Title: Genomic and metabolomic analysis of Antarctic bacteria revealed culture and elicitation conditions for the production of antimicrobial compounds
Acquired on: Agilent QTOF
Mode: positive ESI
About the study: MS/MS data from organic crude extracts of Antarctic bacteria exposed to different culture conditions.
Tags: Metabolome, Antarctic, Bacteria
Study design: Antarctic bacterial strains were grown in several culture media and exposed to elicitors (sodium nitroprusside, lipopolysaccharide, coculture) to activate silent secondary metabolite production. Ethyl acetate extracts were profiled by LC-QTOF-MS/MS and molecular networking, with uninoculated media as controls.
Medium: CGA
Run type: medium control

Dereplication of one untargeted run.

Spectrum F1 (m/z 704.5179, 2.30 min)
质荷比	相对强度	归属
55.054	0.131	C4H7+
57.071	0.978	C4H9+
67.054	0.163	C5H7+
69.072	0.170
71.085	0.873	C5H11+
77.041	0.206
79.053	0.115	C6H7+
81.068	0.323	C6H9+
83.086	0.544	C6H11+
85.102	0.489	C6H13+
86.105	0.240
87.041	0.104
89.062	0.716
95.085	0.775	C7H11+
97.101	0.177	C7H13+
109.100	0.248	C8H13+
111.122	0.245
112.117	0.171
123.116	0.229	C9H15+
127.109	0.106
133.084	0.264
135.117	0.144	C10H15+
150.136	0.116
163.147	0.129	C12H19+
165.158	0.160
177.110	0.185
233.226	0.146	C17H29+
239.239	0.271
294.283	0.187
313.274	0.234	C19H37O3+
325.272	0.162	C20H37O3+
411.181	0.100
563.504	1.000	C36H67O4+
564.503	0.355
565.501	0.103
658.386	0.106
Assignment: Lipid: PE 33:1 (C38H74NO8P, [M+H]+).

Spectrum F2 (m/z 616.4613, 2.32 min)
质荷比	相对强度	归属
57.070	0.167	C4H9+
59.050	0.062	C3H7O+
71.087	0.251
83.085	0.110	C6H11+
85.101	0.446	C6H13+
87.044	0.135	C4H7O2+
89.059	1.000	C4H9O2+
133.085	0.396	C6H13O3+
134.086	0.123
259.844	0.119
319.166	0.049
407.239	0.040
505.318	0.030
606.091	0.032
Assignment: C30H66NO11+; most likely C30H62O11 as [M+NH4]+. No structure assigned. Class: Organooxygen compounds. Estimated probability 0.95.
Possible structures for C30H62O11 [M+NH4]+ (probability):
  CCCCCCCCCCOCCOCCOCCOCCOCCOCCOCCOCCOCCOCCO: 46%
  not listed: 54%

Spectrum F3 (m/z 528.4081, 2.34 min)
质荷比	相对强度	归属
57.071	0.467	C4H9+
69.067	0.080
71.085	0.290	C5H11+
73.063	0.330	C4H9O+
83.047	0.072
83.084	0.042	C6H11+
85.100	0.326	C6H13+
87.046	0.191
89.061	1.000	C4H9O2+
105.067	0.071
133.088	0.245
134.088	0.070
135.105	0.041
346.668	0.076
Assignment: The ion is C26H58NO9+. Estimated probability 1.00.

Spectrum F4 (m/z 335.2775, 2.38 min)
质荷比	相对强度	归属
55.054	0.045	C4H7+
57.070	1.000	C4H9+
67.052	0.043
71.085	0.130	C5H11+
72.088	0.079
83.092	0.034
85.104	0.104
87.045	0.034
89.061	0.318
Assignment: C18H39O5+; most likely C18H38O5 as [M+H]+. No structure assigned. Estimated probability 0.99.
Possible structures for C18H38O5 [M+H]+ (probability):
  2-[2-[2-(2-decoxyethoxy)ethoxy]ethoxy]ethanol, CCCCCCCCCCOCCOCCOCCOCCO: 46%
  2-[2-[2-[2-(3-methylnonoxy)ethoxy]ethoxy]ethoxy]ethanol, CCCCCCC(C)CCOCCOCCOCCOCCO: 6%
  not listed: 48%

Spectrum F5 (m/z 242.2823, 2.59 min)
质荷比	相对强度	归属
57.069	0.285	C4H9+
71.084	0.056	C5H11+
85.100	0.056	C6H13+
133.101	0.013
176.084	0.020
188.082	0.018
242.281	1.000	C16H36N+ precursor
Assignment: The ion is C16H36N+. Estimated probability 0.92.

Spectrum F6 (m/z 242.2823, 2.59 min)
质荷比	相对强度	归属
57.069	1.000	C4H9+
58.070	0.097
71.085	0.729	C5H11+
72.089	0.044
85.097	0.067
242.284	0.163	C16H36N+ precursor
Assignment: The ion is C16H36N+. Class: Organonitrogen compounds. Estimated probability 1.00.

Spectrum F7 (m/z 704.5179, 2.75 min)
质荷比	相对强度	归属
55.055	0.068	C4H7+
57.069	0.769	C4H9+
67.054	0.241	C5H7+
69.071	0.255
71.085	1.000	C5H11+
81.071	0.503	C6H9+
83.048	0.100	C5H7O+
83.085	0.911	C6H11+
85.101	0.193	C6H13+
93.071	0.087	C7H9+
95.085	0.342	C7H11+
97.100	0.374	C7H13+
107.084	0.151	C8H11+
109.101	0.519	C8H13+
110.106	0.127
111.111	0.108
121.100	0.290	C9H13+
123.120	0.300
135.118	0.317	C10H15+
137.135	0.116
138.132	0.092
239.234	0.123	C16H31O+
251.246	0.143
263.948	0.082
265.175	0.095
294.273	0.175
313.275	0.108
325.272	0.119	C20H37O3+
435.230	0.262
436.237	0.077
453.244	0.092
542.510	0.072	C33H68NO4+
563.502	0.939	C36H67O4+
564.503	0.463
565.507	0.150
570.461	0.113	C33H65NO4P+
Assignment: Lipid: PE 33:1 (C38H74NO8P, [M+H]+). Sum composition; the individual chains are not resolved.

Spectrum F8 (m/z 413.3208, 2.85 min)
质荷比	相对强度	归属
55.057	0.143
57.034	1.000	C3H5O+
57.070	0.793	C4H9+
67.058	0.047
69.069	0.038
75.043	0.125	C3H7O2+
81.068	0.033
83.088	0.115
85.068	0.058
85.103	0.105
95.084	0.170	C7H11+
97.099	0.091
123.117	0.075	C9H15+
131.068	0.056	C6H11O3+
343.232	0.055
413.321	0.135	C24H45O5+ precursor
Assignment: The ion is C24H45O5+. Estimated probability 0.97.

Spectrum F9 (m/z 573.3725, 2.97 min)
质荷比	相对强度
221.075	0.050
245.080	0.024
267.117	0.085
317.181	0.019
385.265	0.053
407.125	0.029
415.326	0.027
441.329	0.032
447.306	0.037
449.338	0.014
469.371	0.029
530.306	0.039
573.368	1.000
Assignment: No annotation.

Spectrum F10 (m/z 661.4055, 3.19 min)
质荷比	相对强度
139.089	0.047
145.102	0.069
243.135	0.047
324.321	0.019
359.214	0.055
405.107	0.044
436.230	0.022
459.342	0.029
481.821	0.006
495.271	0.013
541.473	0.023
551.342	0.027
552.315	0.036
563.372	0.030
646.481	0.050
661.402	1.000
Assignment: Unassigned.

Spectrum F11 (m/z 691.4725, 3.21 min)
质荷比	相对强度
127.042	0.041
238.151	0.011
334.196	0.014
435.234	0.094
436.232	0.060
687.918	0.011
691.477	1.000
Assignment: No confident match or formula.

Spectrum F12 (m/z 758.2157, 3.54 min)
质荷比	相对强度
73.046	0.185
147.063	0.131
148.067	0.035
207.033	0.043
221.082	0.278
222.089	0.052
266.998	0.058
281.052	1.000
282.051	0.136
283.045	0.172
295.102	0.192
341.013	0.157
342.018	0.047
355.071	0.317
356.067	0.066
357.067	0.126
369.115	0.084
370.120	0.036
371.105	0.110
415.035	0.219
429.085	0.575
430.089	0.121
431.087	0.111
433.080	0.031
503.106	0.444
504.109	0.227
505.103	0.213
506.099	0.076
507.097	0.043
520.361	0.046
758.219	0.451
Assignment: No annotation.

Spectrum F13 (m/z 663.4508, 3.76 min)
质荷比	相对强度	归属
383.140	0.037	C22H24O4P+
439.196	0.063
495.267	0.180	C30H40O4P+
496.262	0.123
551.329	0.425	C34H48O4P+
552.327	0.163
607.391	1.000	C38H56O4P+
608.394	0.490
609.392	0.091
609.417	0.043
663.454	0.972	C42H64O4P+ precursor
Assignment: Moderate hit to Tris(2,4-di-tert-butylphenyl)phosphate, CC(C)(C)c1ccc(OP(=O)(Oc2ccc(C(C)(C)C)cc2C(C)(C)C)Oc2ccc(C(C)(C)C)cc2C(C)(C)C)c(C(C)(C)C)c1; C42H63O4P as [M+H]+. The formula is firmer than the structure.

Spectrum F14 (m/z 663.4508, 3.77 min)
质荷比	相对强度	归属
357.333	0.005
383.146	0.009
384.143	0.007
403.345	0.011
439.206	0.009	C26H32O4P+
442.833	0.008
495.264	0.028	C30H40O4P+
496.267	0.017
497.260	0.009
531.126	0.010
551.336	0.030
552.328	0.012
607.389	0.156	C38H56O4P+
607.473	0.006
608.394	0.043
609.407	0.005
663.456	1.000	C42H64O4P+ precursor
Assignment: Best ion formula, uncertain: C42H64O4P+. Estimated probability 0.65.
Possible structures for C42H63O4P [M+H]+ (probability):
  Tris(2,4-di-tert-butylphenyl)phosphate, CC(C)(C)c1ccc(OP(=O)(Oc2ccc(C(C)(C)C)cc2C(C)(C)C)Oc2ccc(C(C)(C)C)cc2C(C)(C)C)c(C(C)(C)C)c1: 18%
  tris(3,5-ditert-butylphenyl) phosphate, CC(C)(C)c1cc(OP(=O)(Oc2cc(C(C)(C)C)cc(C(C)(C)C)c2)Oc2cc(C(C)(C)C)cc(C(C)(C)C)c2)cc(C(C)(C)C)c1: 6%
  tris(2,5-ditert-butylphenyl) phosphate, CC(C)(C)c1ccc(C(C)(C)C)c(OP(=O)(Oc2cc(C(C)(C)C)ccc2C(C)(C)C)Oc2cc(C(C)(C)C)ccc2C(C)(C)C)c1: 4%
  tris(3,4-ditert-butylphenyl) phosphate, CC(C)(C)c1ccc(OP(=O)(Oc2ccc(C(C)(C)C)c(C(C)(C)C)c2)Oc2ccc(C(C)(C)C)c(C(C)(C)C)c2)cc1C(C)(C)C: 4%
  not listed: 68%

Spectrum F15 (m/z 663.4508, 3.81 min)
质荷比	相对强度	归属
141.131	0.049
216.003	0.091
334.930	0.040
439.210	0.079
495.264	0.239	C30H40O4P+
496.280	0.058
551.327	0.401	C34H48O4P+
552.339	0.232
552.787	0.037
553.340	0.046
553.975	0.034
578.244	0.037
595.474	0.052
607.389	1.000	C38H56O4P+
608.404	0.443
608.556	0.069
609.390	0.173
610.801	0.065
660.420	0.039
Assignment: C42H64O4P+; most likely C42H63O4P as [M+H]+. No structure assigned. Estimated probability 0.92.
Possible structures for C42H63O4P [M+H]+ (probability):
  Tris(2,4-di-tert-butylphenyl)phosphate, CC(C)(C)c1ccc(OP(=O)(Oc2ccc(C(C)(C)C)cc2C(C)(C)C)Oc2ccc(C(C)(C)C)cc2C(C)(C)C)c(C(C)(C)C)c1: 25%
  tris(2,5-ditert-butylphenyl) phosphate, CC(C)(C)c1ccc(C(C)(C)C)c(OP(=O)(Oc2cc(C(C)(C)C)ccc2C(C)(C)C)Oc2cc(C(C)(C)C)ccc2C(C)(C)C)c1: 5%
  CC(C)(C)c1cc(OP(=O)(Oc2ccc(C(C)(C)C)cc2C(C)(C)C)Oc2ccc(C(C)(C)C)cc2C(C)(C)C)cc(C(C)(C)C)c1: 4%
  not listed: 66%

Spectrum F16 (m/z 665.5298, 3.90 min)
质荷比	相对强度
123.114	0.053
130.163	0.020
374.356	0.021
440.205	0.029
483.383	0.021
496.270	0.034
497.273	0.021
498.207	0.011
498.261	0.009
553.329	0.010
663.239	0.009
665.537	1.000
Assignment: Unassigned.

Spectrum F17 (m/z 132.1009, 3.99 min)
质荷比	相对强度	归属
56.049	0.037
58.065	1.000	C3H8N+
59.066	0.254
60.081	0.365	C3H10N+
64.923	0.112
65.040	0.159	C5H5+
73.028	0.416	C3H5O2+
74.922	0.211
77.037	0.067
89.037	0.105
Assignment: The ion is C6H14NO2+. Estimated probability 1.00.
Possible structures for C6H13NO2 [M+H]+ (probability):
  Beta-alanine betaine, C[N+](C)(C)CCC(=O)[O-]: 48%
  not listed: 52%

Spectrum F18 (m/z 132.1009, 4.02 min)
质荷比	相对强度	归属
55.017	0.079	C3H3O+
58.065	0.451	C3H8N+
59.073	0.449
60.081	0.764	C3H10N+
62.929	0.042
73.028	1.000	C3H5O2+
78.045	0.050
91.052	0.076
114.090	0.060	C6H12NO+
116.068	0.050
118.083	0.049
119.065	0.069
119.988	0.096
132.102	0.914	C6H14NO2+ precursor
Assignment: The ion is C6H14NO2+. Estimated probability 1.00.
Possible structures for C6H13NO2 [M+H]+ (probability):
  Beta-alanine betaine, C[N+](C)(C)CCC(=O)[O-]: 52%
  not listed: 48%

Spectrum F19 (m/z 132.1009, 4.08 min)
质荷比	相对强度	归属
58.065	0.916	C3H8N+
59.073	0.745
60.080	0.130	C3H10N+
63.927	0.029
65.038	0.045	C5H5+
70.064	0.035
73.028	0.364	C3H5O2+
77.038	0.129
79.055	0.076	C6H7+
92.901	0.033
116.070	0.037	C5H10NO2+
117.085	0.036
132.102	1.000	C6H14NO2+ precursor
Assignment: The ion is C6H14NO2+. Estimated probability 1.00.
Possible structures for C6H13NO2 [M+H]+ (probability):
  Beta-alanine betaine, C[N+](C)(C)CCC(=O)[O-]: 52%
  not listed: 48%
